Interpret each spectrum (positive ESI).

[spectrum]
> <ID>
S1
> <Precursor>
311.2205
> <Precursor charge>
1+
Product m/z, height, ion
67.055, 0.344, C5H7+
69.070, 0.261, C5H9+
79.054, 0.236, C6H7+
81.070, 0.563, C6H9+
83.086, 0.169, C6H11+
91.055, 0.138, C7H7+
93.070, 0.341, C7H9+
95.085, 0.639, C7H11+
97.101, 0.166, C7H13+
105.070, 0.167, C8H9+
107.086, 0.317, C8H11+
109.101, 0.405, C8H13+
119.086, 0.216, C9H11+ (C9H20O4 lost)
121.101, 0.380, C9H13+ (C9H18O4 lost)
123.044, 0.363, C7H7O2+ (C11H24O2 lost)
123.118, 0.127, C9H15+ (C9H16O4 lost)
131.086, 0.147, C10H11+ (C8H20O4 lost)
133.102, 0.270, C10H13+ (C8H18O4 lost)
135.117, 0.191, C10H15+ (C8H16O4 lost)
139.112, 0.164, C9H15O+ (C9H16O3 lost)
145.102, 0.198, C11H13+ (C7H18O4 lost)
147.117, 0.231, C11H15+ (C7H16O4 lost)
149.060, 0.458, C9H9O2+ (C9H22O2 lost)
153.093, 0.153, 
159.117, 0.174, C12H15+ (C6H16O4 lost)
163.075, 0.614, C10H11O2+ (C8H20O2 lost)
167.107, 0.177, C10H15O2+ (C8H16O2 lost)
175.075, 0.175, 
257.158, 0.124, 
275.168, 0.404, 
275.204, 0.642, 
276.208, 0.162, 
280.201, 0.299, 
293.179, 0.128, 
293.210, 1.000, C18H29O3+ (H2O lost)
294.214, 0.245, 
Interpretation: Composition C18H31O4+; not identified further. Likely class: Fatty Acyls. Confidence 1.00. Observed at 3.7 min.

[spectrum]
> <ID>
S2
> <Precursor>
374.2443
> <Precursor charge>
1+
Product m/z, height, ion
110.071, 0.248, C5H8N3+
156.077, 0.946, C6H10N3O2+
157.081, 0.060, 
219.174, 1.000, C15H23O+ (C6H9N3O2 lost)
220.178, 0.192, 
357.096, 0.054, 
Interpretation: C21H32N3O3+; most likely C21H31N3O3 as [M+H]+. No structure assigned. Likely class: Carboxylic acids and derivatives. Confidence 0.98. Observed at 3.0 min.
Ranked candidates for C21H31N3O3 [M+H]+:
  CC(C)(C)c1cc(CNC(Cc2cnc[nH]2)C(=O)O)cc(C(C)(C)C)c1O (in silico) 0.20
  none of these 0.80

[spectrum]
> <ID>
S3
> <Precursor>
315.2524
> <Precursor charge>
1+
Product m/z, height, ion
55.055, 0.070, C4H7+
67.055, 0.319, C5H7+
69.070, 0.221, C5H9+
71.050, 0.073, C4H7O+
79.055, 0.085, C6H7+
81.070, 0.651, C6H9+
83.086, 0.131, C6H11+
93.070, 0.167, C7H9+
95.086, 0.706, C7H11+
97.101, 0.122, C7H13+
105.070, 0.080, C8H9+
107.050, 0.072, C7H7O+
107.086, 0.200, C8H11+
109.101, 0.493, C8H13+
119.086, 0.096, C9H11+ (C9H24O4 lost)
121.101, 0.237, C9H13+ (C9H22O4 lost)
123.117, 0.268, C9H15+ (C9H20O4 lost)
131.086, 0.115, C10H11+ (C8H24O4 lost)
133.065, 0.091, C9H9O+ (C9H26O3 lost)
133.101, 0.148, C10H13+ (C8H22O4 lost)
135.117, 0.260, C10H15+ (C8H20O4 lost)
137.133, 0.126, C10H17+ (C8H18O4 lost)
145.101, 0.083, C11H13+ (C7H22O4 lost)
147.117, 0.152, C11H15+ (C7H20O4 lost)
149.132, 0.105, C11H17+ (C7H18O4 lost)
159.117, 0.097, C12H15+ (C6H20O4 lost)
161.135, 0.175, 
173.135, 0.145, 
187.152, 0.073, 
243.211, 0.138, C18H27+ (H8O4 lost)
261.221, 0.284, C18H29O+ (3 H2O lost)
262.228, 0.080, 
279.231, 1.000, C18H31O2+ (2 H2O lost)
280.235, 0.248, 
297.243, 0.152, C18H33O3+ (H2O lost)
299.241, 0.092, 
Interpretation: C18H35O4+; most likely C18H34O4 as [M+H]+. No structure assigned. Confidence 0.80. Observed at 3.8 min.
Ranked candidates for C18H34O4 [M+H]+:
  18-hydroxy-(9,10)-epoxy-octadecanoate, O=C(O)CCCCCCCC1OC1CCCCCCCCO 0.10
  none of these 0.90

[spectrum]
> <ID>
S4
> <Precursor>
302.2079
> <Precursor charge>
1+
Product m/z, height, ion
70.065, 0.143, C4H8N+
72.081, 0.584, C4H10N+
84.044, 0.064, C4H6NO+
84.081, 0.201, C5H10N+
86.096, 1.000, C5H12N+
87.100, 0.071, 
110.071, 0.042, C5H8N3+ (C9H20O4 lost)
116.071, 0.061, C5H10NO2+ (C9H18N2O2 lost)
120.081, 0.084, C8H10N+ (C6H18N2O4 lost)
129.102, 0.112, C6H13N2O+ (C8H15NO3 lost)
130.086, 0.080, C6H12NO2+ (C8H16N2O2 lost)
132.102, 0.121, C6H14NO2+ (C8H14N2O2 lost)
143.118, 0.736, C7H15N2O+ (C7H13NO3 lost)
144.102, 0.085, C7H14NO2+ (C7H14N2O2 lost)
144.121, 0.064, 
147.113, 0.059, C6H15N2O2+ (C8H13NO2 lost)
157.133, 0.568, C8H17N2O+ (C6H11NO3 lost)
158.137, 0.062, 
171.113, 0.264, C8H15N2O2+ (C6H13NO2 lost)
185.129, 0.160, C9H17N2O2+ (C5H11NO2 lost)
195.092, 0.055, 
199.181, 0.049, C11H23N2O+ (C3H5NO3 lost)
285.123, 0.066, 
Interpretation: C14H28N3O4+; most likely C14H27N3O4 as [M+H]+. No structure assigned. Confidence 0.96. Observed at 1.8 min.
Ranked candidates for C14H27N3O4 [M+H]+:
  Ala-Val-Ile, CCC(C)C(NC(=O)C(NC(=O)C(C)N)C(C)C)C(=O)O 0.17
  Ala-Val-Leu, CC(C)CC(NC(=O)C(NC(=O)C(C)N)C(C)C)C(=O)O 0.12
  none of these 0.71

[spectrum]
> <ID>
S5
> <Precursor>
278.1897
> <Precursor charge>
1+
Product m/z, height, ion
58.066, 0.040, C3H8N+ dimethyliminium
84.081, 0.098, C5H10N+ (C15H14 lost)
91.054, 0.403, C7H7+ benzyl/tropylium
92.057, 0.035, 
105.070, 0.338, C8H9+ (C12H15N lost)
106.073, 0.036, 
117.070, 0.309, C9H9+ (C11H15N lost)
118.073, 0.036, 
129.070, 0.031, C10H9+ (C10H15N lost)
155.086, 0.093, C12H11+ (C8H13N lost)
178.078, 0.029, 
179.085, 0.037, C14H11+ (C6H13N lost)
191.086, 0.155, C15H11+ (C5H13N lost)
192.089, 0.030, 
204.094, 0.021, 
205.101, 0.068, C16H13+ from *C=C1c2ccccc2CCc2ccccc21
218.109, 0.071, 
219.112, 0.019, 
233.132, 0.434, C18H17+ (C2H7N lost)
234.136, 0.110, 
278.190, 1.000, C20H24N+ precursor
Interpretation: Amitriptyline, C20H23N, [M+H]+, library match (level 2). SMILES CN(C)CCC=C1c2ccccc2CCc2ccccc21. (Benzenoids / Dibenzocycloheptenes). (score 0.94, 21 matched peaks). Observed at 3.8 min.

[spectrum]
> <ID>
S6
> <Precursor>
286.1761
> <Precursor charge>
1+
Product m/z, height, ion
70.065, 0.252, C4H8N+
72.081, 0.209, C4H10N+
84.044, 0.051, C4H6NO+
84.081, 0.185, C5H10N+
86.096, 0.577, C5H12N+
112.076, 0.049, C6H10NO+ (C7H14N2O3 lost)
116.071, 1.000, C5H10NO2+ (C8H14N2O2 lost)
117.074, 0.053, 
120.081, 0.074, C8H10N+ (C5H14N2O4 lost)
129.102, 0.383, C6H13N2O+ (C7H11NO3 lost)
130.087, 0.076, C6H12NO2+ (C7H12N2O2 lost)
132.102, 0.082, C6H14NO2+ (C7H10N2O2 lost)
134.097, 0.130, C9H12N+ (C4H12N2O4 lost)
135.100, 0.064, 
136.076, 0.053, C8H10NO+ (C5H14N2O3 lost)
143.118, 0.414, C7H15N2O+ (C6H9NO3 lost)
147.113, 0.050, C6H15N2O2+ (C7H9NO2 lost)
157.097, 0.084, C7H13N2O2+ (C6H11NO2 lost)
171.113, 0.084, C8H15N2O2+ (C5H9NO2 lost)
197.129, 0.042, C10H17N2O2+ (C3H7NO2 lost)
264.018, 0.059, 
282.028, 0.093, 
286.175, 0.073, C13H24N3O4+ precursor
Interpretation: C13H24N3O4+; most likely C13H23N3O4 as [M+H]+. No structure assigned. Likely class: Carboxylic acids and derivatives. Confidence 0.97. Observed at 1.8 min.
Ranked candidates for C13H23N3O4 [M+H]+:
  Gly-Ile-Pro, CCC(C)C(NC(=O)CN)C(=O)N1CCCC1C(=O)O 0.50
  Gly-Leu-Pro, CC(C)CC(NC(=O)CN)C(=O)N1CCCC1C(=O)O 0.07
  none of these 0.43

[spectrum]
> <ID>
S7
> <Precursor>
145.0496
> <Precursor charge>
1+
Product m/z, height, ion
56.965, 0.069, 
62.929, 0.076, 
71.049, 0.256, C4H7O+ (C2H2O3 lost)
72.081, 0.045, 
81.034, 0.134, C5H5O+ (CH2O2 + H2O lost)
83.049, 0.048, C5H7O+ (CH2O3 lost)
84.081, 0.096, 
84.960, 0.065, 
85.028, 0.102, C4H5O2+ (C2H4O2 lost)
86.097, 0.083, 
97.008, 0.050, 
98.060, 0.061, 
99.044, 1.000, C5H7O2+ (CH2O2 lost)
100.048, 0.069, 
100.076, 0.049, 
100.112, 0.322, 
111.044, 0.050, 
117.033, 0.049, 
118.065, 0.052, 
119.049, 0.080, 
121.966, 0.520, 
122.019, 0.648, 
123.965, 0.169, 
127.039, 0.216, C6H7O3+ (H2O lost)
128.071, 0.068, 
145.050, 0.134, C6H9O4+ precursor
Interpretation: Composition C6H9O4+; not identified further. Confidence 0.98. Observed at 2.6 min.

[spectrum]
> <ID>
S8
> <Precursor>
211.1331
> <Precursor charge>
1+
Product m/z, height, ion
69.070, 0.126, C5H9+ from *CC=CCC
81.070, 0.058, C6H9+ (C6H10O3 lost)
85.065, 0.044, C5H9O+ (C7H10O2 lost)
91.054, 0.104, C7H7+ (C5H12O3 lost)
93.070, 0.123, C7H9+ (C5H10O3 lost)
105.070, 0.114, C8H9+ (C4H10O3 lost)
107.086, 0.067, C8H11+ (C4H8O3 lost)
109.065, 0.103, C7H9O+ (C5H10O2 lost)
119.086, 0.047, C9H11+ (C3H8O3 lost)
131.086, 0.076, C10H11+ (C2H8O3 lost)
133.101, 1.000, C10H13+ (C2H6O3 lost)
134.105, 0.134, 
135.117, 0.057, 
137.060, 0.084, C8H9O2+ (C4H10O lost)
147.117, 0.247, C11H15+ (CH2O2 + H2O lost)
151.112, 0.724, C10H15O+ from *C1CCC(=O)C1CC=CCC
152.115, 0.097, 
155.070, 0.208, C8H11O3+ from *CC1C(=O)CCC1CC(=O)O
165.127, 0.053, C11H17O+ (CH2O2 lost)
175.112, 0.109, C12H15O+ (2 H2O lost)
193.122, 0.274, C12H17O2+ (H2O lost)
194.126, 0.044, 
211.133, 0.193, C12H19O3+ precursor
Interpretation: [M+H]+ of Jasmonic acid (C12H18O3); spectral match. C(C(=O)O)C1CCC(=O)C1CC=CCC. Compound class: Fatty Acyls. Observed at 2.3 min.

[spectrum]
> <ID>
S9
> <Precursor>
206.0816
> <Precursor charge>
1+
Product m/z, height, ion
81.071, 0.043, 
84.081, 0.088, 
91.054, 0.269, 
105.071, 0.060, 
118.065, 0.844, C8H8N+ (C3H4O3 lost)
119.049, 0.589, 
119.070, 0.072, 
119.087, 0.077, 
130.065, 0.688, C9H8N+ (C2H4O3 lost)
132.081, 0.192, C9H10N+ (C2H2O3 lost)
133.103, 0.052, 
142.067, 0.046, 
144.081, 0.149, C10H10N+ (CH2O3 lost)
145.103, 0.054, 
146.060, 0.734, C9H8NO+ (C2H4O2 lost)
147.044, 0.558, 
147.065, 0.093, 
147.082, 0.072, 
147.119, 0.042, 
157.042, 0.054, 
160.076, 1.000, C10H10NO+ (CH2O2 lost)
161.079, 0.132, 
161.098, 0.070, 
161.135, 0.056, 
162.055, 0.097, 
170.060, 0.354, C11H8NO+ (2 H2O lost)
175.039, 0.836, 
179.073, 0.055, 
188.071, 0.839, C11H10NO2+ (H2O lost)
189.076, 0.153, 
189.093, 0.046, 
192.042, 0.219, 
206.081, 0.490, C11H12NO3+ precursor
Interpretation: Tentative: Indolelactic acid (C11H11NO3, [M+H]+), O=C(O)C(O)Cc1c[nH]c2ccccc12, or a close isomer. Compound class: Organoheterocyclic compounds > Indoles and derivatives. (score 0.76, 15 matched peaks). Observed at 2.5 min.

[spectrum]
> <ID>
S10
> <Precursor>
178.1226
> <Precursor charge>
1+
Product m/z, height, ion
56.966, 0.039, 
58.066, 0.197, C3H8N+ (C8H8O lost)
81.071, 0.045, C6H9+ (C5H7NO lost)
88.022, 0.110, 
91.054, 0.158, C7H7+ (C4H9NO lost)
93.071, 0.044, C7H9+ (C4H7NO lost)
95.086, 0.022, C7H11+ (C4H5NO lost)
105.071, 0.058, C8H9+ (C3H7NO lost)
107.086, 0.030, C8H11+ (C3H5NO lost)
108.045, 0.023, C6H6NO+ (C5H10 lost)
119.049, 0.514, C8H7O+ (C3H9N lost)
119.086, 0.116, C9H11+ (C2H5NO lost)
120.054, 0.046, 
120.082, 0.047, C8H10N+ (C3H6O lost)
133.101, 0.103, C10H13+ (CH3NO lost)
146.034, 0.022, 
152.073, 0.047, 
155.977, 0.057, 
160.099, 0.023, 
161.098, 0.022, C11H13O+ (NH3 lost)
178.123, 1.000, C11H16NO+ precursor
Interpretation: Composition C11H16NO+; not identified further. Confidence 1.00. Observed at 3.0 min.
Ranked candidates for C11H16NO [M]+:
  (3-formylphenyl)methyl-trimethylazanium, C[N+](C)(C)Cc1cccc(C=O)c1 0.08
  (2-formylphenyl)methyl-trimethylazanium, C[N+](C)(C)Cc1ccccc1C=O 0.05
  none of these 0.87

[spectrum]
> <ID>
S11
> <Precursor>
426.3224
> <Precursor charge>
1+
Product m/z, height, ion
81.070, 0.074, C6H9+
93.070, 0.051, C7H9+
95.086, 0.100, C7H11+
105.070, 0.057, C8H9+
107.086, 0.122, C8H11+
109.101, 0.059, C8H13+
119.086, 0.074, C9H11+
121.101, 0.084, C9H13+
131.087, 0.042, C10H11+
133.101, 0.113, C10H13+
135.117, 0.050, C10H15+
145.102, 0.071, C11H13+
147.117, 0.115, C11H15+
159.117, 0.110, C12H15+
161.132, 0.101, C12H17+
173.132, 0.059, C13H17+
175.149, 0.046, C13H19+
199.148, 0.058, C15H19+
207.138, 0.076, C13H19O2+
211.148, 0.064, C16H19+
213.164, 0.078, C16H21+
225.164, 0.048, C17H21+
227.179, 0.041, C17H23+ (C7H21NO5 lost)
231.175, 0.049, C16H23O+ (C8H21NO4 lost)
247.169, 0.128, 
259.169, 0.050, 
261.185, 0.129, 
337.253, 0.069, C24H33O+ (H11NO4 lost)
355.263, 0.664, C24H35O2+ (H9NO3 lost)
356.266, 0.220, 
373.274, 1.000, C24H37O3+ (2 H2O + NH3 lost)
374.277, 0.329, 
Interpretation: cholic acid, CC(CCC(=O)O)C1CCC2C3C(O)CC4CC(O)CCC4(C)C3CC(O)C12C or a close isomer (C24H40O5, [M+NH4]+). Likely class: Steroids and steroid derivatives. Confidence 0.97. Observed at 3.9 min.
Ranked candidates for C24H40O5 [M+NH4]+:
  cholic acid, CC(CCC(=O)O)C1CCC2C3C(O)CC4CC(O)CCC4(C)C3CC(O)C12C 0.44
  Muricholic acid, CC(CCC(=O)O)C1CCC2C3C(O)C(O)C4CC(O)CCC4(C)C3CCC12C 0.10
  CC(CCC(=O)O)C1C(O)CC2C3C(O)CC4CCCCC4(C)C3CC(O)C21C 0.07
  CC(CCC(=O)O)C1CC(O)C2C3CCC4CC(O)CCC4(C)C3C(O)CC12C 0.05
  1,3,12-Trihydroxycholan-24-oic acid, CC(CCC(=O)O)C1CCC2C3CCC4CC(O)CC(O)C4(C)C3CC(O)C12C 0.04
  none of these 0.30

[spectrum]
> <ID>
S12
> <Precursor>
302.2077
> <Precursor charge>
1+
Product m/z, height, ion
70.065, 0.212, C4H8N+
72.081, 1.000, C4H10N+
84.044, 0.082, C4H6NO+
84.081, 0.320, C5H10N+
86.096, 0.920, C5H12N+
87.101, 0.051, 
88.039, 0.050, C3H6NO2+
110.071, 0.074, C5H8N3+ (C9H20O4 lost)
116.071, 0.102, C5H10NO2+ (C9H18N2O2 lost)
118.050, 0.169, C4H8NO3+ (C10H20N2O lost)
120.081, 0.165, C8H10N+ (C6H18N2O4 lost)
129.102, 0.141, C6H13N2O+ (C8H15NO3 lost)
130.065, 0.071, C9H8N+ (C5H20N2O4 lost)
130.086, 0.127, C6H12NO2+ (C8H16N2O2 lost)
132.081, 0.092, C9H10N+ (C5H18N2O4 lost)
132.102, 0.233, C6H14NO2+ (C8H14N2O2 lost)
143.118, 0.519, C7H15N2O+ (C7H13NO3 lost)
144.081, 0.110, C10H10N+ (C4H18N2O4 lost)
144.102, 0.162, C7H14NO2+ (C7H14N2O2 lost)
146.120, 0.042, 
147.115, 0.078, 
157.133, 0.224, C8H17N2O+ (C6H11NO3 lost)
159.092, 0.287, C10H11N2+ (C4H17NO4 lost)
170.060, 0.069, 
171.113, 0.343, C8H15N2O2+ (C6H13NO2 lost)
172.117, 0.047, 
185.129, 0.080, C9H17N2O2+ (C5H11NO2 lost)
188.071, 0.150, 
194.118, 0.059, C11H16NO2+ (C3H12N2O2 lost)
195.092, 0.086, 
203.142, 0.195, 
205.097, 0.076, 
258.134, 0.076, 
269.174, 0.123, 
285.128, 0.148, 
287.138, 0.150, 
Interpretation: C14H28N3O4+; most likely C14H27N3O4 as [M+H]+. No structure assigned. Confidence 0.95. Observed at 2.0 min.
Ranked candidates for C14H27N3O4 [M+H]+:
  Ala-Ile-Val, CCC(C)C(NC(=O)C(C)N)C(=O)NC(C(=O)O)C(C)C 0.08
  Ala-Val-Ile, CCC(C)C(NC(=O)C(NC(=O)C(C)N)C(C)C)C(=O)O 0.07
  none of these 0.85

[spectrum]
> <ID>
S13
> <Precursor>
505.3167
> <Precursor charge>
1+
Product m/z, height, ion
70.065, 0.455, C4H8N+
72.081, 0.489, C4H10N+
81.071, 0.259, C6H9+
84.081, 0.241, C5H10N+
86.096, 1.000, C5H12N+
95.086, 0.374, C7H11+
105.071, 0.196, 
107.086, 0.302, 
109.102, 0.176, C8H13+
110.073, 0.214, 
119.086, 0.315, 
120.081, 0.368, 
121.101, 0.266, 
131.087, 0.236, 
133.103, 0.273, C7H14FO+
135.118, 0.198, 
145.102, 0.407, 
147.117, 0.327, 
157.103, 0.204, C9H14FO+
159.117, 0.430, 
161.132, 0.260, 
171.119, 0.217, C10H16FO+
173.133, 0.429, 
175.114, 0.202, 
175.150, 0.168, C10H20FO+
180.104, 0.176, 
183.119, 0.165, C11H16FO+
185.136, 0.203, C11H18FO+
187.114, 0.163, 
187.148, 0.275, 
189.128, 0.235, C13H17O+
191.146, 0.186, 
199.152, 0.191, 
201.129, 0.204, C14H17O+
203.146, 0.180, 
469.303, 0.173, 
Interpretation: Formula C28H39F3N4O ([M+H]+), rings plus double bonds: 10. No structure assigned. Observed at 3.4 min.

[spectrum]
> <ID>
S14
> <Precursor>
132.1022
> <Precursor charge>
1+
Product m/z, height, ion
56.965, 0.072, 
69.070, 0.052, C5H9+ (CH5NO2 lost)
86.096, 1.000, C5H12N+ (CH2O2 lost)
87.100, 0.076, 
88.004, 0.042, 
91.054, 0.061, 
97.009, 0.041, 
99.003, 0.064, 
105.070, 0.115, 
107.025, 0.056, 
121.065, 0.097, 
122.019, 0.137, 
Interpretation: C6H14NO2+; most likely C6H13NO2 as [M+H]+. No structure assigned. Likely class: Carboxylic acids and derivatives. Confidence 0.94. Observed at 2.3 min.
Ranked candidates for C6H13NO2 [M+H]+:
  Leucine, CC(C)CC(N)C(=O)O 0.48
  Isoleucine, CCC(C)C(N)C(=O)O 0.08
  Norleucine, CCCCC(N)C(=O)O 0.03
  none of these 0.41

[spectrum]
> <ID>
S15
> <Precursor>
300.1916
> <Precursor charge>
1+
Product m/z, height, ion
70.065, 0.409, C4H8N+
72.081, 0.098, C4H10N+
84.081, 0.131, C5H10N+
86.096, 1.000, C5H12N+
114.066, 0.064, C4H8N3O+ (C10H18O3 lost)
116.071, 0.624, C5H10NO2+ (C9H16N2O2 lost)
129.102, 0.062, C6H13N2O+ (C8H13NO3 lost)
130.086, 0.046, C6H12NO2+ (C8H14N2O2 lost)
141.102, 0.110, C7H13N2O+ (C7H13NO3 lost)
157.133, 0.263, C8H17N2O+ (C6H9NO3 lost)
169.097, 0.096, C8H13N2O2+ (C6H13NO2 lost)
185.129, 0.060, C9H17N2O2+ (C5H9NO2 lost)
189.123, 0.058, C8H17N2O3+ (C6H9NO lost)
199.181, 0.225, C11H23N2O+ (C3H3NO3 lost)
227.176, 0.067, C12H23N2O2+ (C2H3NO2 lost)
Interpretation: C14H26N3O4+; most likely C14H25N3O4 as [M+H]+. No structure assigned. Likely class: Carboxylic acids and derivatives. Confidence 0.97. Observed at 1.6 min.
Ranked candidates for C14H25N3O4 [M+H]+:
  Ala-Ile-Pro, CCC(C)C(NC(=O)C(C)N)C(=O)N1CCCC1C(=O)O 0.50
  Ala-Leu-Pro, CC(C)CC(NC(=O)C(C)N)C(=O)N1CCCC1C(=O)O 0.04
  Leu-Ala-Pro, CC(C)CC(N)C(=O)NC(C)C(=O)N1CCCC1C(=O)O 0.03
  none of these 0.43

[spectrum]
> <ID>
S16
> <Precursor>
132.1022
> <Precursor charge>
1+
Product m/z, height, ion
69.070, 0.049, C5H9+ (CH5NO2 lost)
86.097, 1.000, C5H12N+ (CH2O2 lost)
87.100, 0.072, 
88.004, 0.058, 
97.009, 0.073, 
99.003, 0.087, 
105.070, 0.122, 
122.019, 0.191, 
Interpretation: C6H14NO2+; most likely C6H13NO2 as [M+H]+. No structure assigned. Likely class: Carboxylic acids and derivatives. Confidence 0.95. Observed at 2.8 min.
Ranked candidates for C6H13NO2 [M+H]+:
  Leucine, CC(C)CC(N)C(=O)O 0.48
  Isoleucine, CCC(C)C(N)C(=O)O 0.08
  Norleucine, CCCCC(N)C(=O)O 0.03
  none of these 0.41

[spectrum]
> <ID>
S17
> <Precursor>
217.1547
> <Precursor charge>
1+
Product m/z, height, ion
72.081, 0.246, C4H10N+ (C6H11NO3 lost)
84.081, 0.068, C5H10N+ (C5H11NO3 lost)
84.960, 0.040, 
86.096, 0.750, C5H12N+ (C5H9NO3 lost)
87.100, 0.049, 
144.081, 0.135, 
146.118, 1.000, C7H16NO2+ (C3H5NO lost)
147.121, 0.096, 
157.133, 0.131, C8H17N2O+ (C2H4O2 lost)
217.154, 0.048, C10H21N2O3+ precursor
Interpretation: C10H21N2O3+; most likely C10H20N2O3 as [M+H]+. No structure assigned. Likely class: Carboxylic acids and derivatives. Confidence 0.98. Observed at 1.8 min.

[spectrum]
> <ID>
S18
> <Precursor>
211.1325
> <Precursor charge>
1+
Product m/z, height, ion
67.055, 0.047, C5H7+ (C7H12O3 lost)
69.070, 0.130, C5H9+ from *CC=CCC
71.049, 0.044, C4H7O+ (C8H12O2 lost)
81.070, 0.083, C6H9+ (C6H10O3 lost)
84.081, 0.090, 
86.096, 0.060, 
91.054, 0.125, C7H7+ (C5H12O3 lost)
93.070, 0.115, C7H9+ (C5H10O3 lost)
95.049, 0.049, C6H7O+ (C6H12O2 lost)
105.070, 0.129, C8H9+ (C4H10O3 lost)
107.086, 0.062, C8H11+ (C4H8O3 lost)
109.065, 0.094, C7H9O+ (C5H10O2 lost)
119.086, 0.062, C9H11+ (C3H8O3 lost)
131.086, 0.080, C10H11+ (C2H8O3 lost)
133.101, 1.000, C10H13+ (C2H6O3 lost)
134.105, 0.135, 
137.060, 0.073, C8H9O2+ (C4H10O lost)
146.060, 0.078, 
147.117, 0.217, C11H15+ (CH2O2 + H2O lost)
151.112, 0.535, C10H15O+ from *C1CCC(=O)C1CC=CCC
152.115, 0.064, 
155.070, 0.181, C8H11O3+ from *CC1C(=O)CCC1CC(=O)O
165.128, 0.054, C11H17O+ (CH2O2 lost)
175.112, 0.106, C12H15O+ (2 H2O lost)
193.123, 0.247, C12H17O2+ (H2O lost)
194.127, 0.051, 
211.136, 0.193, 
Interpretation: Neutral formula C12H18O3 ([M+H]+); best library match Jasmonic acid, SMILES CCC=CCC1C(=O)CCC1CC(=O)O. Class: Fatty Acyls. Observed at 2.2 min.

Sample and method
Source: Mus musculus
Mass spectrometer: Q-Exactive
Preparation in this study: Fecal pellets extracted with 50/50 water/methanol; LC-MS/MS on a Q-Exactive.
Setting: On counter
Material: feces
Medium: high-fat diet
Dose: 4 weeks
Genotype: LDLR knockout
Treatment: room air control
Extract: 50/50 water/methanol
Cage: 11
Time: collection 1
Latitude and longitude as deposited: 32.84 N, 117.26 W
Project: Mouse Fecal Metabolites
